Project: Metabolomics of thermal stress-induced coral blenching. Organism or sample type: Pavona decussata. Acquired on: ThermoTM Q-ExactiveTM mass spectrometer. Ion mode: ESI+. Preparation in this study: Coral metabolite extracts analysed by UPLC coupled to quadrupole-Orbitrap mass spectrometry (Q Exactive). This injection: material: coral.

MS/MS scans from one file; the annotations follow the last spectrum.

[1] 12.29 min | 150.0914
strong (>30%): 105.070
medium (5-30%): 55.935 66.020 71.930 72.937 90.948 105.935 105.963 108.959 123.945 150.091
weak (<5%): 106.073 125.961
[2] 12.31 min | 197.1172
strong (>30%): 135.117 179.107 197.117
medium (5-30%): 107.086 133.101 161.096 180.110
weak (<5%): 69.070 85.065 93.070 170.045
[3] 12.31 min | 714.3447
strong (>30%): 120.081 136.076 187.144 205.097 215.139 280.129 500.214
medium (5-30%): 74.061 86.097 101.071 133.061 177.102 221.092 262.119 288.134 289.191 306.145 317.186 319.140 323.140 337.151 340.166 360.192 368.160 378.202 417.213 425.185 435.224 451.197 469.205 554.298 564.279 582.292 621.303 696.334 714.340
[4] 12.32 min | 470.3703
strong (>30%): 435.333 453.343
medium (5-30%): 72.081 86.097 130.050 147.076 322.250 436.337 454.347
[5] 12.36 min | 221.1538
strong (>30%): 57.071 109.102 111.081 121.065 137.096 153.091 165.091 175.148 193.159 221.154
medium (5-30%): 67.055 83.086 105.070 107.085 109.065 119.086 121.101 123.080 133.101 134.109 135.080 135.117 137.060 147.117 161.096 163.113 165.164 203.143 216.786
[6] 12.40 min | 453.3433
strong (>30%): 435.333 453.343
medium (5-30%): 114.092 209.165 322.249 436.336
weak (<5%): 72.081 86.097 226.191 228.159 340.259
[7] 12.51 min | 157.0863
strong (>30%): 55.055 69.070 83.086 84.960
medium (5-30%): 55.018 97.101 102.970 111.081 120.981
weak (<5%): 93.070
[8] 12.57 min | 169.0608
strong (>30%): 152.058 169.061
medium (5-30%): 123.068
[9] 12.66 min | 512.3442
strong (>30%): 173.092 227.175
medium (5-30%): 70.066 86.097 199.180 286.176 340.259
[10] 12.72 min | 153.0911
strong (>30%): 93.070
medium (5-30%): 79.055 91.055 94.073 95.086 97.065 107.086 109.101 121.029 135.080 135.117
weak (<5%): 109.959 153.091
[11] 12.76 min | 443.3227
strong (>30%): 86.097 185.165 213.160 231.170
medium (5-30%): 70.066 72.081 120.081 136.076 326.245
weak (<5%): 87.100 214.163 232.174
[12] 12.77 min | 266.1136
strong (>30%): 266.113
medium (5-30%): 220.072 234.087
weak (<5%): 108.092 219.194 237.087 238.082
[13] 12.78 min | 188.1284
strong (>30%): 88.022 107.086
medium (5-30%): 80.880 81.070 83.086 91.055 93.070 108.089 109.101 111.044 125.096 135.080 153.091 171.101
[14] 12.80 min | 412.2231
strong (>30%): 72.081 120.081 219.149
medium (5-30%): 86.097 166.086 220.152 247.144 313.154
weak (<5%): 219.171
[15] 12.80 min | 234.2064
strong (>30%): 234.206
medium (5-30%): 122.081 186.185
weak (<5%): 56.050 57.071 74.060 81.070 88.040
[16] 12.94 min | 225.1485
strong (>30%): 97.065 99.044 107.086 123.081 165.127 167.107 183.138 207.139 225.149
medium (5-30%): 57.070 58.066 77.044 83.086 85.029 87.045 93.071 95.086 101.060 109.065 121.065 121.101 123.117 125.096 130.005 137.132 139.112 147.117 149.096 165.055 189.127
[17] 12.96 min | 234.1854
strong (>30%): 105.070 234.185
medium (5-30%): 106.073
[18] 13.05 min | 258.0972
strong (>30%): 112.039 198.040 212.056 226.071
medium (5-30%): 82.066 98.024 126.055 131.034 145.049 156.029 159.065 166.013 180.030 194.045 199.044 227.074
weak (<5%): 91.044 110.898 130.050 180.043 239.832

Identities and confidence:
1 (150.0914): Ion formula C9H12NO+; adduct and structure open. Confidence 0.92.
Peak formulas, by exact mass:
- m/z 105.070 C8H9+ loss of CH3NO
- m/z 150.091 C9H12NO+ (precursor)
2 (197.1172): [M+H]+, C11H16O3, CC1(C)CC(O)CC2(C)OC(=O)C=C12, Loliolide [level 2].
Peak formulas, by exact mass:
- m/z 93.070 C7H9+
- m/z 107.086 C8H11+ loss of C3H6O3
- m/z 133.101 C10H13+ loss of CH2O2 + H2O
- m/z 135.117 C10H15+ loss of CH2O3
- m/z 161.096 C11H13O+ loss of 2 H2O
- m/z 179.107 C11H15O2+ loss of H2O
- m/z 197.117 C11H17O3+ (precursor)
3 (714.3447): C34H48N7O10+; most likely C34H47N7O10 as [M+H]+. No structure assigned. Confidence 0.97.
Peak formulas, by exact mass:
- m/z 74.061 C3H8NO+
- m/z 86.097 C5H12N+
- m/z 101.071 C4H9N2O+
- m/z 120.081 C8H10N+
- m/z 133.061 C4H9N2O3+
- m/z 136.076 C8H10NO+
- m/z 177.102 C10H13N2O+
- m/z 187.144 C9H19N2O2+
- m/z 205.097 C11H13N2O2+
- m/z 215.139 C10H19N2O3+
- m/z 221.092 C11H13N2O3+
- m/z 262.119 C13H16N3O3+
- m/z 280.129 C13H18N3O4+
- m/z 288.134 C15H18N3O3+
- m/z 289.191 C17H25N2O2+
- m/z 306.145 C15H20N3O4+
- m/z 317.186 C18H25N2O3+
- m/z 323.140 C19H19N2O3+
- m/z 340.166 C19H22N3O3+
- m/z 360.192 C19H26N3O4+
- m/z 378.202 C19H28N3O5+
- m/z 451.197 C23H31O9+
- m/z 469.205 C19H29N6O8+
- m/z 500.214 C24H30N5O7+
- m/z 621.303 C32H41N6O7+ loss of C2H7NO3
- m/z 696.334 C34H46N7O9+ loss of H2O
- m/z 714.340 C34H48N7O10+ (precursor)
4 (470.3703): C24H48N5O4+; most likely C24H44N4O4 as [M+NH4]+. No structure assigned.
Structure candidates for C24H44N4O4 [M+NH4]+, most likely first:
- O=C1CCCCCNC(=O)CCCCCNC(=O)CCCCCNC(=O)CCCCCN1 34%
- CC(C)CC1NC(=O)C(CC(C)C)NC(=O)C(CC(C)C)NC(=O)C(CC(C)C)NC1=O 6%
- not listed 60%
Peak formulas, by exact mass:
- m/z 72.081 C4H10N+
- m/z 86.097 C5H12N+
- m/z 130.050 C5H8NO3+
- m/z 147.076 C5H11N2O3+
- m/z 322.250 C18H32N3O2+
- m/z 435.333 C24H43N4O3+ loss of H2O + NH3
- m/z 453.343 C24H45N4O4+ loss of NH3
5 (221.1538): Ion formula C14H21O2+; adduct and structure open.
Peak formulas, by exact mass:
- m/z 57.071 C4H9+
- m/z 67.055 C5H7+
- m/z 83.086 C6H11+
- m/z 105.070 C8H9+
- m/z 107.085 C8H11+
- m/z 109.065 C7H9O+
- m/z 109.102 C8H13+
- m/z 111.081 C7H11O+
- m/z 119.086 C9H11+
- m/z 121.065 C8H9O+
- m/z 121.101 C9H13+
- m/z 123.080 C8H11O+ loss of C6H10O
- m/z 133.101 C10H13+ loss of C4H8O2
- m/z 134.109 C10H14+•
- m/z 135.080 C9H11O+ loss of C5H10O
- m/z 135.117 C10H15+ loss of C4H6O2
- m/z 137.060 C8H9O2+ loss of C6H12
- m/z 137.096 C9H13O+ loss of C5H8O
- m/z 147.117 C11H15+ loss of C3H6O2
- m/z 153.091 C9H13O2+ loss of C5H8
- m/z 161.096 C11H13O+ loss of C3H8O
- m/z 163.113 C11H15O+ loss of C3H6O
- m/z 165.091 C10H13O2+ loss of C4H8
- m/z 165.164 C12H21+ loss of C2O2
- m/z 175.148 C13H19+ loss of CH2O2
- m/z 193.159 C13H21O+ loss of CO
- m/z 203.143 C14H19O+ loss of H2O
- m/z 221.154 C14H21O2+ (precursor)
6 (453.3433): Ion formula C24H45N4O4+; adduct and structure open. Confidence 0.98.
Peak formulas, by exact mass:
- m/z 72.081 C4H10N+
- m/z 86.097 C5H12N+
- m/z 114.092 C6H12NO+
- m/z 209.165 C12H21N2O+
- m/z 226.191 C12H24N3O+
- m/z 228.159 C12H22NO3+
- m/z 322.249 C18H32N3O2+
- m/z 340.259 C18H34N3O3+
- m/z 435.333 C24H43N4O3+ loss of H2O
- m/z 453.343 C24H45N4O4+ (precursor)
7 (157.0863): Ion formula C8H13O3+; adduct and structure open. Confidence 1.00.
Peak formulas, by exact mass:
- m/z 55.018 C3H3O+
- m/z 55.055 C4H7+
- m/z 69.070 C5H9+ loss of C3H4O3
- m/z 83.086 C6H11+ loss of C2H2O3
- m/z 93.070 C7H9+ loss of CH2O2 + H2O
- m/z 111.081 C7H11O+ loss of CH2O2
8 (169.0608): C7H9N2O3+; most likely C7H8N2O3 as [M+H]+. No structure assigned. Class: Benzene and substituted derivatives.
Structure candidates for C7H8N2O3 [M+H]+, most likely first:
- 2-methoxy-5-nitroaniline, COc1ccc([N+](=O)[O-])cc1N 35%
- 2-Methoxy-4-nitroaniline, COc1cc([N+](=O)[O-])ccc1N 27%
- not listed 38%
Peak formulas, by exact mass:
- m/z 152.058 C7H8N2O2+•
- m/z 169.061 C7H9N2O3+ (precursor)
9 (512.3442): C25H46N5O6+; most likely C25H45N5O6 as [M+H]+. No structure assigned. Class: Polypeptides. Confidence 0.99.
Peak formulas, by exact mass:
- m/z 70.066 C4H8N+
- m/z 86.097 C5H12N+
- m/z 173.092 C7H13N2O3+
- m/z 199.180 C11H23N2O+
- m/z 227.175 C12H23N2O2+
- m/z 286.176 C13H24N3O4+
- m/z 340.259 C18H34N3O3+
10 (153.0911): Ion formula C9H13O2+; adduct and structure open.
Peak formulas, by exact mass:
- m/z 79.055 C6H7+ loss of C3H6O2
- m/z 91.055 C7H7+ loss of C2H6O2
- m/z 93.070 C7H9+ loss of C2H4O2
- m/z 95.086 C7H11+ loss of C2H2O2
- m/z 97.065 C6H9O+ loss of C3H4O
- m/z 107.086 C8H11+ loss of CH2O2
- m/z 109.101 C8H13+ loss of CO2
- m/z 135.080 C9H11O+ loss of H2O
- m/z 153.091 C9H13O2+ (precursor)
11 (443.3227): C22H43N4O5+; most likely C22H42N4O5 as [M+H]+. No structure assigned. Class: Polypeptides.
Structure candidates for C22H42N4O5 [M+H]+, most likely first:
- CC(C)CC(NC(=O)C(NC(=O)C(CC(C)C)NC(=O)C(N)C(C)C)C(C)C)C(=O)O 11%
- not listed 89%
Peak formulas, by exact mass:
- m/z 70.066 C4H8N+
- m/z 72.081 C4H10N+
- m/z 86.097 C5H12N+
- m/z 120.081 C8H10N+
- m/z 136.076 C8H10NO+
- m/z 185.165 C10H21N2O+
- m/z 213.160 C11H21N2O2+
- m/z 231.170 C11H23N2O3+
- m/z 326.245 C17H32N3O3+
12 (266.1136): Level 4: C12H15N3O4 | [M+H]+.
Peak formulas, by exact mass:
- m/z 220.072 C10H10N3O3+ loss of C2H6O
- m/z 234.087 C11H12N3O3+ loss of CH4O
- m/z 237.087 C11H13N2O4+ loss of CH3N
- m/z 238.082 C10H12N3O4+ loss of C2H4
- m/z 266.113 C12H16N3O4+ (precursor)
13 (188.1284): C9H18NO3+; most likely C9H14O3 as [M+NH4]+. No structure assigned.
Peak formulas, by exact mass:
- m/z 81.070 C6H9+
- m/z 83.086 C6H11+
- m/z 91.055 C7H7+ loss of C2H11NO3
- m/z 93.070 C7H9+ loss of C2H9NO3
- m/z 107.086 C8H11+ loss of CH7NO3
- m/z 109.101 C8H13+ loss of CH5NO3
- m/z 111.044 C6H7O2+ loss of C3H11NO
- m/z 125.096 C8H13O+ loss of CH5NO2
- m/z 135.080 C9H11O+ loss of 2 H2O + NH3
- m/z 153.091 C9H13O2+ loss of H2O + NH3
14 (412.2231): C23H30N3O4+; most likely C23H29N3O4 as [M+H]+. No structure assigned. Confidence 0.98.
Structure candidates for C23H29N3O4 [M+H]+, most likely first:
- Val-Phe-Phe, CC(C)C(N)C(=O)NC(Cc1ccccc1)C(=O)NC(Cc1ccccc1)C(=O)O 30%
- Phe-Val-Phe, CC(C)C(NC(=O)C(N)Cc1ccccc1)C(=O)NC(Cc1ccccc1)C(=O)O 4%
- not listed 66%
Peak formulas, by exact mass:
- m/z 72.081 C4H10N+
- m/z 86.097 C5H12N+
- m/z 120.081 C8H10N+
- m/z 166.086 C9H12NO2+
- m/z 219.149 C13H19N2O+
- m/z 219.171 C10H23N2O3+
- m/z 247.144 C14H19N2O2+
- m/z 313.154 C18H21N2O3+ loss of C5H9NO
15 (234.2064): Ion formula C12H28NO3+; adduct and structure open.
Peak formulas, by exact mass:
- m/z 56.050 C3H6N+
- m/z 57.071 C4H9+
- m/z 74.060 C3H8NO+
- m/z 81.070 C6H9+
- m/z 88.040 C3H6NO2+
- m/z 122.081 C4H12NO3+
- m/z 186.185 C11H24NO+ loss of CH4O2
- m/z 234.206 C12H28NO3+ (precursor)
16 (225.1485): Ion formula C13H21O3+; adduct and structure open.
Peak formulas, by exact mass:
- m/z 57.070 C4H9+
- m/z 83.086 C6H11+
- m/z 85.029 C4H5O2+
- m/z 87.045 C4H7O2+
- m/z 93.071 C7H9+
- m/z 95.086 C7H11+
- m/z 97.065 C6H9O+
- m/z 99.044 C5H7O2+
- m/z 101.060 C5H9O2+
- m/z 107.086 C8H11+
- m/z 109.065 C7H9O+
- m/z 121.065 C8H9O+
- m/z 121.101 C9H13+
- m/z 123.081 C8H11O+
- m/z 123.117 C9H15+
- m/z 125.096 C8H13O+
- m/z 137.132 C10H17+ loss of C3H4O3
- m/z 139.112 C9H15O+ loss of C4H6O2
- m/z 147.117 C11H15+ loss of C2H6O3
- m/z 149.096 C10H13O+ loss of C3H8O2
- m/z 165.127 C11H17O+ loss of C2H4O2
- m/z 167.107 C10H15O2+ loss of C3H6O
- m/z 183.138 C11H19O2+ loss of C2H2O
- m/z 189.127 C13H17O+ loss of 2 H2O
- m/z 207.139 C13H19O2+ loss of H2O
- m/z 225.149 C13H21O3+ (precursor)
17 (234.1854): Ion formula C15H24NO+; adduct and structure open.
Peak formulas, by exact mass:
- m/z 105.070 C8H9+
- m/z 234.185 C15H24NO+ (precursor)
18 (258.0972): C11H16NO6+; most likely C11H15NO6 as [M+H]+. No structure assigned. Confidence 0.96.
Peak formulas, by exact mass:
- m/z 82.066 C5H8N+
- m/z 98.024 C4H4NO2+
- m/z 112.039 C5H6NO2+
- m/z 126.055 C6H8NO2+
- m/z 130.050 C5H8NO3+
- m/z 131.034 C5H7O4+
- m/z 145.049 C6H9O4+
- m/z 156.029 C6H6NO4+
- m/z 159.065 C7H11O4+ loss of C4H5NO2
- m/z 180.030 C8H6NO4+ loss of C3H10O2
- m/z 194.045 C9H8NO4+ loss of C2H8O2
- m/z 198.040 C8H8NO5+ loss of C3H8O
- m/z 212.056 C9H10NO5+ loss of C2H6O
- m/z 226.071 C10H12NO5+ loss of CH4O
